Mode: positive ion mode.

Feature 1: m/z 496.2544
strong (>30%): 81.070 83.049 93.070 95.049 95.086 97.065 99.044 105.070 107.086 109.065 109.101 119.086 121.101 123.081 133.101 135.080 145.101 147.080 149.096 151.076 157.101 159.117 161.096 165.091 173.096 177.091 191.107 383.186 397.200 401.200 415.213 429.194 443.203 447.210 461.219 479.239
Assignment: Likely formula C25H34O9 ([M+NH4]+, ion C25H38NO9+). It comes off at 7.7 min.
Peak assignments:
- 81.070 = C6H9+
- 83.049 = C5H7O+
- 93.070 = C7H9+
- 95.049 = C6H7O+
- 95.086 = C7H11+
- 97.065 = C6H9O+
- 99.044 = C5H7O2+
- 105.070 = C8H9+
- 107.086 = C8H11+
- 109.065 = C7H9O+
- 109.101 = C8H13+
- 119.086 = C9H11+
- 121.101 = C9H13+
- 123.081 = C8H11O+
- 133.101 = C10H13+
- 135.080 = C9H11O+
- 145.101 = C11H13+
- 147.080 = C10H11O+
- 149.096 = C10H13O+
- 151.076 = C9H11O2+
- 157.101 = C12H13+
- 159.117 = C12H15+
- 161.096 = C11H13O+
- 165.091 = C10H13O2+
- 173.096 = C12H13O+
- 177.091 = C11H13O2+
- 191.107 = C12H15O2+
- 383.186 = C23H27O5+
- 461.219 = C25H33O8+

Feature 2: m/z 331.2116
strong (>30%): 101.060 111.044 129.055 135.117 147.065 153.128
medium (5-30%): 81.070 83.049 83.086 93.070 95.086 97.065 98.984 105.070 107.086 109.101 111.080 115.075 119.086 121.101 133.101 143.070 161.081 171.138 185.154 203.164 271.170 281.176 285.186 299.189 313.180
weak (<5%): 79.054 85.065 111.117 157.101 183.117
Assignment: The ion is C17H31O6+. Class: Fatty Acyls. It comes off at 9.9 min.
Peak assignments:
- 79.054 = C6H7+
- 81.070 = C6H9+
- 83.049 = C5H7O+
- 83.086 = C6H11+
- 85.065 = C5H9O+
- 93.070 = C7H9+
- 95.086 = C7H11+
- 97.065 = C6H9O+
- 101.060 = C5H9O2+
- 105.070 = C8H9+
- 107.086 = C8H11+
- 109.101 = C8H13+
- 111.044 = C6H7O2+
- 111.080 = C7H11O+
- 111.117 = C8H15+
- 115.075 = C6H11O2+
- 119.086 = C9H11+
- 121.101 = C9H13+
- 129.055 = C6H9O3+
- 133.101 = C10H13+
- 135.117 = C10H15+
- 143.070 = C7H11O3+
- 147.065 = C6H11O4+
- 153.128 = C10H17O+
- 157.101 = C12H13+
- 161.081 = C7H13O4+
- 171.138 = C10H19O2+
- 183.117 = C14H15+
- 185.154 = C11H21O2+
- 203.164 = C11H23O3+
- 281.176 = C16H25O4+

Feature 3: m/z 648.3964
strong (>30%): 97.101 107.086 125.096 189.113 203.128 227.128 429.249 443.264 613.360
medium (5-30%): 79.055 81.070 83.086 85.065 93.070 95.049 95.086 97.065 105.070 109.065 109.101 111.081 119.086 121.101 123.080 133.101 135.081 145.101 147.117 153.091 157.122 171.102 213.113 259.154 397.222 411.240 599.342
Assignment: Likely formula C32H54O12 ([M+NH4]+, ion C32H58NO12+). It comes off at 10.6 min.
Peak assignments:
- 79.055 = C6H7+
- 81.070 = C6H9+
- 83.086 = C6H11+
- 85.065 = C5H9O+
- 93.070 = C7H9+
- 95.049 = C6H7O+
- 95.086 = C7H11+
- 97.065 = C6H9O+
- 97.101 = C7H13+
- 105.070 = C8H9+
- 107.086 = C8H11+
- 109.065 = C7H9O+
- 109.101 = C8H13+
- 111.081 = C7H11O+
- 119.086 = C9H11+
- 121.101 = C9H13+
- 123.080 = C8H11O+
- 125.096 = C8H13O+
- 133.101 = C10H13+
- 135.081 = C9H11O+
- 145.101 = C11H13+
- 147.117 = C11H15+
- 153.091 = C9H13O2+
- 157.122 = C9H17O2+
- 171.102 = C9H15O3+
- 189.113 = C9H17O4+
- 203.128 = C10H19O4+
- 213.113 = C11H17O4+
- 227.128 = C12H19O4+
- 259.154 = C13H23O5+
- 397.222 = C21H33O7+
- 429.249 = C22H37O8+
- 443.264 = C23H39O8+
- 599.342 = C31H51O11+
- 613.360 = C32H53O11+

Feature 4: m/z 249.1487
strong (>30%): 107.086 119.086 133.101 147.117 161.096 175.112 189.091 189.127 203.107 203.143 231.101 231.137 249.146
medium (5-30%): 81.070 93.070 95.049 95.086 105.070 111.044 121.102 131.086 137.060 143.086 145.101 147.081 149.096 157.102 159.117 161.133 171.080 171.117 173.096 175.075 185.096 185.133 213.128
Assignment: Level 3: C15H20O3 | [M+H]+ | parthenolide or isomer | C=C1C(=O)OC2C1CCC(C)=CCCC1(C)OC21 Alternative with the same formula: Damsin (C=C1C(=O)OC2C1CCC(C)C1CCC(=O)C12C). Compound class: Prenol lipids. It comes off at 13.8 min.
Peak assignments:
- 81.070 = C6H9+
- 93.070 = C7H9+
- 95.086 = C7H11+
- 105.070 = C8H9+
- 107.086 = C8H11+
- 119.086 = C9H11+
- 121.102 = C9H13+
- 131.086 = C10H11+
- 133.101 = C10H13+
- 137.060 = C8H9O2+
- 143.086 = C11H11+
- 145.101 = C11H13+
- 147.081 = C10H11O+
- 147.117 = C11H15+
- 157.102 = C12H13+
- 159.117 = C12H15+
- 161.096 = C11H13O+
- 161.133 = C12H17+
- 171.080 = C12H11O+
- 171.117 = C13H15+
- 173.096 = C12H13O+
- 175.075 = C11H11O2+
- 175.112 = C12H15O+
- 185.133 = C14H17+
- 189.091 = C12H13O2+
- 189.127 = C13H17O+
- 203.107 = C13H15O2+
- 203.143 = C14H19O+
- 213.128 = C15H17O+
- 231.137 = C15H19O2+
- 249.146 = precursor

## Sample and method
Source given for the study: environmental samples
Mass spectrometer: Q Exactive
Study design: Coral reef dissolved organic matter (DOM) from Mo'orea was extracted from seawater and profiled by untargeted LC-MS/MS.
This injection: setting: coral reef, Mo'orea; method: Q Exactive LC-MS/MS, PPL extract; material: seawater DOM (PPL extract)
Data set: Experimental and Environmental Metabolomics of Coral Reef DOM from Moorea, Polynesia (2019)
